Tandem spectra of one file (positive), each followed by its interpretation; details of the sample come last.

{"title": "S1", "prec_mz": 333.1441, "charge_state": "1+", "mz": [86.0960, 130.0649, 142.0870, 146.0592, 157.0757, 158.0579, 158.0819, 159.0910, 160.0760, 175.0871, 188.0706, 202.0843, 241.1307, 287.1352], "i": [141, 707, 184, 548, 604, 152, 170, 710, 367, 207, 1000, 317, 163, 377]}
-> C17H21N2O5+; most likely C17H20N2O5 as [M+H]+. No structure assigned. (p = 0.95). RT = 12.0 min.
Fragment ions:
86.0960 C5H12N+
130.0649 C9H8N+
146.0592 C9H8NO+
157.0757 C10H9N2+
159.0910 C10H11N2+
160.0760 C10H10NO+
175.0871 C10H11N2O+
188.0706 C11H10NO2+

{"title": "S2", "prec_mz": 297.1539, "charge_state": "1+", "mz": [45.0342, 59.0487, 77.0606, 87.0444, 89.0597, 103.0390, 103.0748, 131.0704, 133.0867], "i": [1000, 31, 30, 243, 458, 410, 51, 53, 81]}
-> C12H25O8+; most likely C12H24O8 as [M+H]+. No structure assigned. (p = 0.98). RT = 12.1 min.
Fragment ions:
45.0342 C2H5O+
87.0444 C4H7O2+
89.0597 C4H9O2+
103.0390 C4H7O3+
103.0748 C5H11O2+
131.0704 C6H11O3+

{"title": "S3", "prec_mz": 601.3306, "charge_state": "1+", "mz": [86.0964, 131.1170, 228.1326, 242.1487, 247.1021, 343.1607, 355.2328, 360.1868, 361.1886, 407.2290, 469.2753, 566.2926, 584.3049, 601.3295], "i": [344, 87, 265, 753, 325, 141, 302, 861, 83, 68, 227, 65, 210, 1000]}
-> C25H45N8O9+; most likely C25H44N8O9 as [M+H]+. No structure assigned. Likely class: Polypeptides. (p = 0.99). RT = 12.1 min.
Fragment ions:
86.0964 C5H12N+
131.1170 C6H15N2O+
228.1326 C8H16N6O2+•
242.1487 C11H20N3O3+
343.1607 C14H23N4O6+
360.1868 C14H26N5O6+
407.2290 C20H31N4O5+
469.2753 C21H37N6O6+
566.2926 C25H40N7O8+ (loss of H2O + NH3)
584.3049 C25H42N7O9+ (loss of NH3)
601.3295 C25H45N8O9+ (precursor)

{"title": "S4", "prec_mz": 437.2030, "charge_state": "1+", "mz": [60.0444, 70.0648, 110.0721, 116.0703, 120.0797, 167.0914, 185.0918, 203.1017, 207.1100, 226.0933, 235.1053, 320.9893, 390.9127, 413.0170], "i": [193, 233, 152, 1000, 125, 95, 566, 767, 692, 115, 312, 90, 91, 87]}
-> C20H29N4O7+; most likely C20H28N4O7 as [M+H]+. No structure assigned. Likely class: Polypeptides. (p = 0.95). RT = 12.4 min.
Fragment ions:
60.0444 C2H6NO+
70.0648 C4H8N+
116.0703 C5H10NO2+
120.0797 C8H10N+
185.0918 C8H13N2O3+
203.1017 C8H15N2O4+
226.0933 C10H14N2O4+•
Chance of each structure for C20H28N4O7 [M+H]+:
NC(CO)C(=O)NC(Cc1ccccc1)C(=O)NC(CO)C(=O)N1CCCC1C(=O)O (in silico): 0.17
something else: 0.83

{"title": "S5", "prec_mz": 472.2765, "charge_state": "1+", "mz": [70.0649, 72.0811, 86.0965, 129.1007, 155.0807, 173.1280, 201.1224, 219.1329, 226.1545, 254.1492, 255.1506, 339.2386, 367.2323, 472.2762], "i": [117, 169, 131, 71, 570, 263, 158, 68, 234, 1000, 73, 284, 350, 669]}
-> C21H38N5O7+; most likely C21H37N5O7 as [M+H]+. No structure assigned. Likely class: Polypeptides. (p = 0.95). RT = 12.5 min.
Fragment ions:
70.0649 C4H8N+
72.0811 C4H10N+
86.0965 C5H12N+
155.0807 C7H11N2O2+
173.1280 C8H17N2O2+
201.1224 C9H17N2O3+
219.1329 C9H19N2O4+
226.1545 C11H20N3O2+
254.1492 C12H20N3O3+
367.2323 C18H31N4O4+
472.2762 C21H38N5O7+ (precursor)
Chance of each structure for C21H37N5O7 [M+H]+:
CCC(C)C(NC(=O)C(NC(=O)CNC(=O)C1CCCN1)C(C)C)C(=O)NC(CO)C(=O)O (in silico): 0.10
CC(C)CC(NC(=O)C(NC(=O)CNC(=O)C1CCCN1)C(C)C)C(=O)NC(CO)C(=O)O (in silico): 0.04
something else: 0.86

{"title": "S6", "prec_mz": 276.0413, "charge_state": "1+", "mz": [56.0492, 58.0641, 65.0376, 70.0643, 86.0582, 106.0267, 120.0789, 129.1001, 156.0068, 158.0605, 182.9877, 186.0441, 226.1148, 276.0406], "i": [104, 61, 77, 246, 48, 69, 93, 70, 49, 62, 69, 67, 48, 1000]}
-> C10H11N3NaO3S+; most likely C10H11N3O3S as [M+Na]+. No structure assigned. Likely class: Benzene and substituted derivatives. This ion alone may not settle the call. (p = 0.93). RT = 12.6 min.
Fragment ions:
56.0492 C3H6N+
58.0641 C3H8N+
65.0376 C5H5+
70.0643 C4H8N+
106.0267 C4H5NNaO+
276.0406 C10H11N3NaO3S+ (precursor)

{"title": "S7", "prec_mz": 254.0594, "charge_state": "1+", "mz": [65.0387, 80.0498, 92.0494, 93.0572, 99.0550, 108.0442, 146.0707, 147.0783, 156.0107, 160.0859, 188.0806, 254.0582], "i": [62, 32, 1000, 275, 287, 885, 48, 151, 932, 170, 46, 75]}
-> C10H12N3O3S+; most likely C10H11N3O3S as [M+H]+. No structure assigned. Likely class: Benzene and substituted derivatives. (p = 0.99). RT = 12.6 min.
Fragment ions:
65.0387 C5H5+
92.0494 C6H6N+
93.0572 C6H7N+•
99.0550 C4H7N2O+
108.0442 C6H6NO+
146.0707 C8H8N3+
147.0783 C8H9N3+•
156.0107 C6H6NO2S+ (loss of C4H6N2O)
160.0859 C9H10N3+ (loss of CH2O3S)
188.0806 C10H10N3O+ (loss of H2O2S)
254.0582 C10H12N3O3S+ (precursor)

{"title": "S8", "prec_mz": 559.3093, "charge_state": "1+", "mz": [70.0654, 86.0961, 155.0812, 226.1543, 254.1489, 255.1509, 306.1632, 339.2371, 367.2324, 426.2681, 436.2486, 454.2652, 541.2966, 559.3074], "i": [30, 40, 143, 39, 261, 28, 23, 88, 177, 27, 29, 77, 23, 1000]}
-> C24H43N6O9+; most likely C24H42N6O9 as [M+H]+. No structure assigned. Likely class: Polypeptides. (p = 0.94). RT = 12.7 min.
Fragment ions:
70.0654 C4H8N+
86.0961 C5H12N+
155.0812 C7H11N2O2+
226.1543 C11H20N3O2+
254.1489 C12H20N3O3+
454.2652 C21H36N5O6+
541.2966 C24H41N6O8+ (loss of H2O)
559.3074 C24H43N6O9+ (precursor)
Chance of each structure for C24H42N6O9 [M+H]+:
CC(C)CC(NC(=O)C(NC(=O)CNC(=O)C1CCCN1)C(C)C)C(=O)NC(CO)C(=O)NC(CO)C(=O)O: 0.23
CCC(C)C(NC(=O)C(NC(=O)CNC(=O)C1CCCN1)C(C)C)C(=O)NC(CO)C(=O)NC(CO)C(=O)O (in silico): 0.04
something else: 0.73

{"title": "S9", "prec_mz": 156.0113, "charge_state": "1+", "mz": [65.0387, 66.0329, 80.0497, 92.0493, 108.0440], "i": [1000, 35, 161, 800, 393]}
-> Ion formula C6H6NO2S+; adduct and structure open. Likely class: Benzene and substituted derivatives. (p = 1.00). RT = 12.7 min.
Fragment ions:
65.0387 C5H5+ (loss of CHNO2S)
80.0497 C5H6N+ (loss of CO2S)
92.0493 C6H6N+ (loss of O2S)
108.0440 C6H6NO+ (loss of OS)

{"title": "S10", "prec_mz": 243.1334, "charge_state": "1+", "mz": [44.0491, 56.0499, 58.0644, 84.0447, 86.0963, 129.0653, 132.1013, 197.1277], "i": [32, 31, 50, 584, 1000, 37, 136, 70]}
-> Ion formula C11H19N2O4+; adduct and structure open. Likely class: Carboxylic acids and derivatives. (p = 1.00). RT = 12.7 min.
Fragment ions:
58.0644 C3H8N+
84.0447 C4H6NO+
86.0963 C5H12N+
132.1013 C6H14NO2+
197.1277 C10H17N2O2+ (loss of CH2O2)

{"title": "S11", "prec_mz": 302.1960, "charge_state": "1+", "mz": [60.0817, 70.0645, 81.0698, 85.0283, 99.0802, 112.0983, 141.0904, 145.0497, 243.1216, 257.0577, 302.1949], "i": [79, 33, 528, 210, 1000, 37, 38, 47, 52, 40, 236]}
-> Ion formula C15H28NO5+; adduct and structure open. (p = 1.00). RT = 12.9 min.
Fragment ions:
81.0698 C6H9+
85.0283 C4H5O2+
99.0802 C6H11O+
145.0497 C6H9O4+
243.1216 C12H19O5+ (loss of C3H9N)
302.1949 C15H28NO5+ (precursor)

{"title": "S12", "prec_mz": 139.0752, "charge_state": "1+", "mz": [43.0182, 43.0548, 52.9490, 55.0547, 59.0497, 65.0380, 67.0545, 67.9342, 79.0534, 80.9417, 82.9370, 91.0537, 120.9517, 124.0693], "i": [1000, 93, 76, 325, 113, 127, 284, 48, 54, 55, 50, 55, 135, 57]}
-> Ion formula C8H11O2+; adduct and structure open. (p = 1.00). RT = 13.0 min.
Fragment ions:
43.0182 C2H3O+ (loss of C6H8O)
43.0548 C3H7+ (loss of C5H4O2)
55.0547 C4H7+ (loss of C4H4O2)
59.0497 C3H7O+ (loss of C5H4O)
65.0380 C5H5+ (loss of C3H6O2)
67.0545 C5H7+ (loss of C3H4O2)
79.0534 C6H7+ (loss of C2H4O2)
91.0537 C7H7+ (loss of CH4O2)

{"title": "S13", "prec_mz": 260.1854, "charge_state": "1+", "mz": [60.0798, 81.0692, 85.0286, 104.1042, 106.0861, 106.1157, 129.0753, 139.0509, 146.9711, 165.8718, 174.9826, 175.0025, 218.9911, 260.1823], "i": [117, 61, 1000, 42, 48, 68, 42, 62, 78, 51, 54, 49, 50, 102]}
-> Ion formula C13H26NO4+; adduct and structure open. Likely class: Fatty Acyls. (p = 0.99). RT = 13.2 min.
Fragment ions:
60.0798 C3H10N+
81.0692 C6H9+
85.0286 C4H5O2+
106.0861 C4H12NO2+
260.1823 C13H26NO4+ (precursor)

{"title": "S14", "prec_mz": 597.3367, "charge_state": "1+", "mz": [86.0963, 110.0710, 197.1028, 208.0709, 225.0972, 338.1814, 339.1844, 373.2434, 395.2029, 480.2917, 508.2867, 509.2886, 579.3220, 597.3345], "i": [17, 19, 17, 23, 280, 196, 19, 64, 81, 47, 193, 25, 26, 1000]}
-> C26H45N8O8+; most likely C26H44N8O8 as [M+H]+. No structure assigned. Likely class: Polypeptides. (p = 0.91). RT = 13.3 min.
Fragment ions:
86.0963 C5H12N+
110.0710 C5H8N3+
197.1028 C8H13N4O2+
208.0709 C9H10N3O3+
395.2029 C17H27N6O5+
480.2917 C22H38N7O5+
508.2867 C23H38N7O6+ (loss of C3H7NO2)
579.3220 C26H43N8O7+ (loss of H2O)
597.3345 C26H45N8O8+ (precursor)

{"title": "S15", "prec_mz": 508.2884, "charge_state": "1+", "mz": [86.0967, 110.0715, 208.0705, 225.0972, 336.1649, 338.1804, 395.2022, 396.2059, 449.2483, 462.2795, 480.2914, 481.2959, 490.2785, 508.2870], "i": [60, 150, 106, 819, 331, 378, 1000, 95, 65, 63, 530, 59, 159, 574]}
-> C23H38N7O6+; most likely C23H37N7O6 as [M+H]+. No structure assigned. Likely class: Carboxylic acids and derivatives. (p = 0.98). RT = 13.4 min.
Fragment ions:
86.0967 C5H12N+
110.0715 C5H8N3+
208.0705 C9H10N3O3+
225.0972 C9H13N4O3+
336.1649 C15H22N5O4+
338.1804 C15H24N5O4+
395.2022 C17H27N6O5+
449.2483 C21H33N6O5+ (loss of C2H5NO)
462.2795 C22H36N7O4+ (loss of CH2O2)
480.2914 C22H38N7O5+ (loss of CO)
490.2785 C23H36N7O5+ (loss of H2O)
508.2870 C23H38N7O6+ (precursor)

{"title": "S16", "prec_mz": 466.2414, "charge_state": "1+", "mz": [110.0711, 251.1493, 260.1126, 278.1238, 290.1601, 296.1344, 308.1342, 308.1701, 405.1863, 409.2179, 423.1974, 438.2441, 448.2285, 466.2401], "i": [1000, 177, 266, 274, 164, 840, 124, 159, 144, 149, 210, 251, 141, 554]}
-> C20H32N7O6+; most likely C20H31N7O6 as [M+H]+. No structure assigned. Likely class: Carboxylic acids and derivatives. (p = 0.96). RT = 13.7 min.
Fragment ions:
110.0711 C5H8N3+
278.1238 C12H16N5O3+
296.1344 C12H18N5O4+
308.1342 C13H18N5O4+
308.1701 C14H22N5O3+
405.1863 C18H25N6O5+ (loss of C2H7NO)
409.2179 C18H29N6O5+ (loss of C2H3NO)
423.1974 C18H27N6O6+ (loss of C2H5N)
438.2441 C19H32N7O5+ (loss of CO)
448.2285 C20H30N7O5+ (loss of H2O)
466.2401 C20H32N7O6+ (precursor)

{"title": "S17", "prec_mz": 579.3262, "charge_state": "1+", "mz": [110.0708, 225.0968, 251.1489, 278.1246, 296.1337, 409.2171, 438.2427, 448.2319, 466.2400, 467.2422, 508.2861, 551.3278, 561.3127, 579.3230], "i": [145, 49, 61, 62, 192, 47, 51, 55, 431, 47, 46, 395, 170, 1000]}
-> C26H43N8O7+; most likely C26H42N8O7 as [M+H]+. No structure assigned. Likely class: Carboxylic acids and derivatives. (p = 0.94). RT = 13.8 min.
Fragment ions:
110.0708 C5H8N3+
278.1246 C12H16N5O3+
296.1337 C12H18N5O4+
409.2171 C18H29N6O5+
466.2400 C20H32N7O6+
508.2861 C23H38N7O6+ (loss of C3H5NO)
551.3278 C25H43N8O6+ (loss of CO)
561.3127 C26H41N8O6+ (loss of H2O)
579.3230 C26H43N8O7+ (precursor)

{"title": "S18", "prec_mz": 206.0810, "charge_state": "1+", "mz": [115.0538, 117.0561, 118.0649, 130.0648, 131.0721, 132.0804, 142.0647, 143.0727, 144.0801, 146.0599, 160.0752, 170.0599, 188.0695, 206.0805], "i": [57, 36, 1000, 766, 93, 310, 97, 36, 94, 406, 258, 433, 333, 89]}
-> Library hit: Indolelactic acid; C11H11NO3; [M+H]+; O=C(O)C(O)Cc1c[nH]c2ccccc12. Class: Organoheterocyclic compounds / Indoles and derivatives. RT = 13.8 min.
Fragment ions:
115.0538 C9H7+ (loss of C2H5NO3)
118.0649 C8H8N+ from *c1c[nH]c2ccccc12
130.0648 C9H8N+ indolylmethyl (quinolinium)
132.0804 C9H10N+ from *Cc1c[nH]c2ccccc12
142.0647 C10H8N+ (loss of CH2O2 + H2O)
144.0801 C10H10N+ (loss of CH2O3)
146.0599 C9H8NO+ (loss of C2H4O2)
160.0752 C10H10NO+ (loss of CH2O2)
170.0599 C11H8NO+ (loss of 2 H2O)
188.0695 C11H10NO2+ (loss of H2O)
206.0805 C11H12NO3+ (precursor)

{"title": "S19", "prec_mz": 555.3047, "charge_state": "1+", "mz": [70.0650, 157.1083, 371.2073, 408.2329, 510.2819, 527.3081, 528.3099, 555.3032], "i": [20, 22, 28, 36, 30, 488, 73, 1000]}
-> C27H39N8O5+; most likely C27H38N8O5 as [M+H]+. No structure assigned. Likely class: Carboxylic acids and derivatives. (p = 0.96). RT = 14.2 min.
Fragment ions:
70.0650 C4H8N+
157.1083 C6H13N4O+
371.2073 C20H27N4O3+
408.2329 C18H30N7O4+
510.2819 C26H36N7O4+ (loss of CH3NO)
527.3081 C26H39N8O4+ (loss of CO)
555.3032 C27H39N8O5+ (precursor)
Chance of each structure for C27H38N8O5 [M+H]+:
N=C(N)NCCCC1NC(=O)C(Cc2ccccc2)NC(=O)CNC(=O)C2CCCN2C(=O)C2CCCN2C1=O (in silico): 0.07
N=C(N)NCCCC1NC(=O)C2CCCN2C(=O)C(Cc2ccccc2)NC(=O)CNC(=O)C2CCCN2C1=O (in silico): 0.05
N=C(N)NCCCC1NC(=O)C2CCCN2C(=O)CNC(=O)C2CCCN2C(=O)C(Cc2ccccc2)NC1=O (in silico): 0.03
something else: 0.85

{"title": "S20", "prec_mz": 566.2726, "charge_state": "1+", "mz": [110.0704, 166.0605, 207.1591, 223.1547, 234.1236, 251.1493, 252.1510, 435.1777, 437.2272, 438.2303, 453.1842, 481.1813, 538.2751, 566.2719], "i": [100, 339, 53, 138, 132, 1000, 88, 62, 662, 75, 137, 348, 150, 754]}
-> C28H36N7O6+; most likely C28H35N7O6 as [M+H]+. No structure assigned. Likely class: Carboxylic acids and derivatives. (p = 0.96). RT = 14.2 min.
Fragment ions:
110.0704 C5H8N3+
166.0605 C7H8N3O2+
223.1547 C11H19N4O+
234.1236 C12H16N3O2+
437.2272 C23H29N6O3+
481.1813 C23H25N6O6+ (loss of C5H11N)
538.2751 C27H36N7O5+ (loss of CO)
566.2719 C28H36N7O6+ (precursor)

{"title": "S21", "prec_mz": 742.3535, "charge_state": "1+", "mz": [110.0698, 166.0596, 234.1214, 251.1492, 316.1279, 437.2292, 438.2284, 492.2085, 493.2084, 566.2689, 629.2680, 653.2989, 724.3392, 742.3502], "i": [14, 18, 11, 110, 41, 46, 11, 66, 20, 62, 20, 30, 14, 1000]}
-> C34H48N9O10+; most likely C34H47N9O10 as [M+H]+. No structure assigned. Likely class: Polypeptides. (p = 0.96). RT = 14.2 min.
Fragment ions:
316.1279 C16H18N3O4+
724.3392 C34H46N9O9+ (loss of H2O)
742.3502 C34H48N9O10+ (precursor)

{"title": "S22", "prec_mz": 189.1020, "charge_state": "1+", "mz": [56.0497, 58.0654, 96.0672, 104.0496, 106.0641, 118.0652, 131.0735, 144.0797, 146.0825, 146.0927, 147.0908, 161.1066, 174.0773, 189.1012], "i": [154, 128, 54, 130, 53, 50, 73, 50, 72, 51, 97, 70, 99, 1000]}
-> Tentative: Antipyrine (C11H12N2O, [M+H]+), c1ccc(-n2c(=O)cc(C)n2C)cc1, or a close isomer. (Organoheterocyclic compounds > Azoles). RT = 14.7 min.
Fragment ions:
56.0497 C3H6N+
58.0654 C3H8N+
104.0496 C7H6N+ (loss of C4H7NO)
106.0641 C7H8N+ (loss of C4H5NO)
118.0652 C8H8N+ (loss of C3H5NO)
131.0735 C9H9N+•
144.0797 C10H10N+ (loss of CH3NO)
147.0908 C9H11N2+ (loss of C2H2O)
161.1066 C10H13N2+ (loss of CO)
189.1012 C11H13N2O+ (precursor)

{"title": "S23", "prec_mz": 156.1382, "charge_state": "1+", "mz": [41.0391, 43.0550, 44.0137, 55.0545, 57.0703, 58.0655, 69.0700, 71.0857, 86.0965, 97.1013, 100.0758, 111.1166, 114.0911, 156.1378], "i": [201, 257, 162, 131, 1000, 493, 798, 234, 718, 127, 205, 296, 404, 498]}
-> C9H18NO+; most likely C9H17NO as [M+H]+. No structure assigned. (p = 0.96). RT = 14.9 min.
Fragment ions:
41.0391 C3H5+
43.0550 C3H7+
44.0137 CH2NO+
55.0545 C4H7+
57.0703 C4H9+ (loss of C5H9NO)
58.0655 C3H8N+ (loss of C6H10O)
69.0700 C5H9+ (loss of C4H9NO)
71.0857 C5H11+ (loss of C4H7NO)
86.0965 C5H12N+ (loss of C4H6O)
97.1013 C7H13+ (loss of C2H5NO)
100.0758 C5H10NO+ (loss of C4H8)
111.1166 C8H15+ (loss of CH3NO)
114.0911 C6H12NO+ (loss of C3H6)
156.1378 C9H18NO+ (precursor)

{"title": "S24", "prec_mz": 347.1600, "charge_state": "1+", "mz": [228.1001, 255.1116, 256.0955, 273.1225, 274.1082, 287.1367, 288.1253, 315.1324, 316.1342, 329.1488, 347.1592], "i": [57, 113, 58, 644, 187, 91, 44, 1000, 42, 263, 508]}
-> Ion formula C18H23N2O5+; adduct and structure open. (p = 0.99). RT = 14.9 min.
Fragment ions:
255.1116 C15H15N2O2+ (loss of C3H8O3)
256.0955 C15H14NO3+ (loss of C3H9NO2)
273.1225 C15H17N2O3+ (loss of C3H6O2)
274.1082 C18H14N2O+•
315.1324 C17H19N2O4+ (loss of CH4O)
329.1488 C18H21N2O4+ (loss of H2O)
347.1592 C18H23N2O5+ (precursor)

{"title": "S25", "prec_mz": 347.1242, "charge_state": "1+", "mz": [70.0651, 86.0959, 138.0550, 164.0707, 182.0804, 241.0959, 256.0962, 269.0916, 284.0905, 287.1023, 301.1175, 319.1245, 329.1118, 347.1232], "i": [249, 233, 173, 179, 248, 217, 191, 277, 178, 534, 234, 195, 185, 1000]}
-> Tentative composition C17H19N2O6+. (p = 0.88). RT = 15.2 min.
Fragment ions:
70.0651 C4H8N+
86.0959 C5H12N+
138.0550 C7H8NO2+
164.0707 C9H10NO2+
182.0804 C9H12NO3+
241.0959 C14H13N2O2+
256.0962 C15H14NO3+ (loss of C2H5NO3)
269.0916 C15H13N2O3+ (loss of C2H6O3)
284.0905 C16H14NO4+ (loss of CH5NO2)
287.1023 C15H15N2O4+ (loss of C2H4O2)
301.1175 C16H17N2O4+ (loss of CH2O2)
329.1118 C17H17N2O5+ (loss of H2O)
347.1232 C17H19N2O6+ (precursor)

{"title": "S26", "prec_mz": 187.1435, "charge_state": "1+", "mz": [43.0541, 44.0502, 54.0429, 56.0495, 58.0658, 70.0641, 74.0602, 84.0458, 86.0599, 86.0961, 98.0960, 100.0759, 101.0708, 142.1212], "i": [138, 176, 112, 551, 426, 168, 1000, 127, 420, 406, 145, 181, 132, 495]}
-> Ion formula C9H19N2O2+; adduct and structure open. (p = 0.99). RT = 15.3 min.
Fragment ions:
43.0541 C3H7+
44.0502 C2H6N+
56.0495 C3H6N+
58.0658 C3H8N+
70.0641 C4H8N+
74.0602 C3H8NO+
86.0599 C4H8NO+
86.0961 C5H12N+
98.0960 C6H12N+ (loss of C3H7NO2)
100.0759 C5H10NO+ (loss of C4H9NO)
101.0708 C4H9N2O+ (loss of C5H10O)

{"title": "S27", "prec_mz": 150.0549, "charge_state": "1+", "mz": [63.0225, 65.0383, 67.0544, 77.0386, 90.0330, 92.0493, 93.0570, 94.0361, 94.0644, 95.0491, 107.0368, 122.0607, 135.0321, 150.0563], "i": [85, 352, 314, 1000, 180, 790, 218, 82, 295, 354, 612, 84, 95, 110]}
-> Ion formula C8H8NO2+; adduct and structure open. (p = 1.00). RT = 15.3 min.
Fragment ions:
63.0225 C5H3+ (loss of C3H5NO2)
65.0383 C5H5+ (loss of C3H3NO2)
67.0544 C5H7+ (loss of C3HNO2)
77.0386 C6H5+ (loss of C2H3NO2)
90.0330 C6H4N+ (loss of C2H4O2)
92.0493 C6H6N+ (loss of C2H2O2)
93.0570 C6H7N+•
94.0644 C6H8N+ (loss of C2O2)
95.0491 C6H7O+ (loss of C2HNO)
107.0368 C6H5NO+•
122.0607 C7H8NO+ (loss of CO)
150.0563 C8H8NO2+ (precursor)

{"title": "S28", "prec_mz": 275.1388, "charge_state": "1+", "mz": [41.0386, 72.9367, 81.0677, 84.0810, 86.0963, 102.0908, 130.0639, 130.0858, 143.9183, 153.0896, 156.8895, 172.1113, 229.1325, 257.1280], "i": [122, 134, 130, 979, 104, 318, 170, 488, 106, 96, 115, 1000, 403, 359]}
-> C15H19N2O3+; most likely C15H18N2O3 as [M+H]+. No structure assigned. Likely class: Carboxylic acids and derivatives. (p = 0.82). RT = 15.4 min.
Fragment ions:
41.0386 C3H5+
84.0810 C5H10N+
86.0963 C5H12N+
102.0908 C5H12NO+
130.0639 C9H8N+
130.0858 C6H12NO2+
172.1113 C12H14N+
229.1325 C14H17N2O+ (loss of CH2O2)
257.1280 C15H17N2O2+ (loss of H2O)

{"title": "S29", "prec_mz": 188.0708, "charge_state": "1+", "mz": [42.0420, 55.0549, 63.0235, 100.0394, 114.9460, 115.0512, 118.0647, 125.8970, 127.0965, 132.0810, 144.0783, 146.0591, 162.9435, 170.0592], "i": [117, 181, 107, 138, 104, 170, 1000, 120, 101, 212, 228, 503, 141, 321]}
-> Ion formula C11H10NO2+; adduct and structure open. (p = 1.00). RT = 15.4 min.
Fragment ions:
63.0235 C5H3+
100.0394 C4H6NO2+ (loss of C7H4)
118.0647 C8H8N+ (loss of C3H2O2)
132.0810 C9H10N+ (loss of C2O2)
146.0591 C9H8NO+ (loss of C2H2O)
170.0592 C11H8NO+ (loss of H2O)

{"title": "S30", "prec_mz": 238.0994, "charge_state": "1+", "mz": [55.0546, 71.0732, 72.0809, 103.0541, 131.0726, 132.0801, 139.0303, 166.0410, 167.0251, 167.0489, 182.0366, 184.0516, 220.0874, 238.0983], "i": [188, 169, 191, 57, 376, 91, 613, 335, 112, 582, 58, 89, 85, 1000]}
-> Ion formula C13H17ClNO+; adduct and structure open. Likely class: Oxazinanes. (p = 1.00). RT = 15.5 min.
Fragment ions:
55.0546 C4H7+
72.0809 C4H10N+
103.0541 C8H7+
131.0726 C9H9N+•
132.0801 C9H10N+
139.0303 C8H8Cl+ (loss of C5H9NO)
166.0410 C9H9ClN+ (loss of C4H8O)
167.0251 C9H8ClO+ (loss of C4H9N)
167.0489 C9H10ClN+•
182.0366 C9H9ClNO+ (loss of C4H8)
184.0516 C9H11ClNO+ (loss of C4H6)
220.0874 C13H15ClN+ (loss of H2O)
238.0983 C13H17ClNO+ (precursor)

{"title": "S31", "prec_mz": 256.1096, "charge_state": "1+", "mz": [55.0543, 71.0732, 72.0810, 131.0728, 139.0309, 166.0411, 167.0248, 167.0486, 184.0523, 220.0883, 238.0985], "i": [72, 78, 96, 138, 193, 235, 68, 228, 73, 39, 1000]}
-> Neutral formula C13H18ClNO2 ([M+H]+); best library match Radafaxine, SMILES CC1NC(C)(C)COC1(O)c1cccc(Cl)c1. Belongs to Oxazinanes. RT = 15.5 min.
Fragment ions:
55.0543 C4H7+
72.0810 C4H10N+
131.0728 C9H9N+•
139.0309 C8H8Cl+
166.0411 C9H9ClN+ (loss of C4H10O2)
167.0248 C9H8ClO+ (loss of C4H11NO)
167.0486 C9H10ClN+•
184.0523 C9H11ClNO+ (loss of C4H8O)
220.0883 C13H15ClN+ (loss of 2 H2O)
238.0985 C13H17ClNO+ (loss of H2O)

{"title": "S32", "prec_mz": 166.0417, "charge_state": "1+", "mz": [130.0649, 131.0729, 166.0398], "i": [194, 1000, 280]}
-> Ion formula C9H9ClN+; adduct and structure open. May be an in-source fragment. (p = 1.00). RT = 15.5 min.
Fragment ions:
130.0649 C9H8N+ (loss of HCl)
131.0729 C9H9N+•
166.0398 C9H9ClN+ (precursor)

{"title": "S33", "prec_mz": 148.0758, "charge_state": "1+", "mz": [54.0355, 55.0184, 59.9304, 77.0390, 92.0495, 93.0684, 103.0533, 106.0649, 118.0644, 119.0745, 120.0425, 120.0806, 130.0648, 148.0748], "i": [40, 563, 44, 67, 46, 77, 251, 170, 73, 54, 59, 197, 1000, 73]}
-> C9H10NO+; most likely C9H9NO as [M+H]+. No structure assigned. (p = 0.73). RT = 15.6 min.
Fragment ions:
55.0184 C3H3O+ (loss of C6H7N)
77.0390 C6H5+ (loss of C3H5NO)
92.0495 C6H6N+ (loss of C3H4O)
103.0533 C8H7+ (loss of CH3NO)
106.0649 C7H8N+ (loss of C2H2O)
118.0644 C8H8N+ (loss of CH2O)
120.0806 C8H10N+ (loss of CO)
130.0648 C9H8N+ (loss of H2O)
148.0748 C9H10NO+ (precursor)

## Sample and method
Source: Homo sapiens
Instrument: 6545 Q-TOF LC/MS
Project: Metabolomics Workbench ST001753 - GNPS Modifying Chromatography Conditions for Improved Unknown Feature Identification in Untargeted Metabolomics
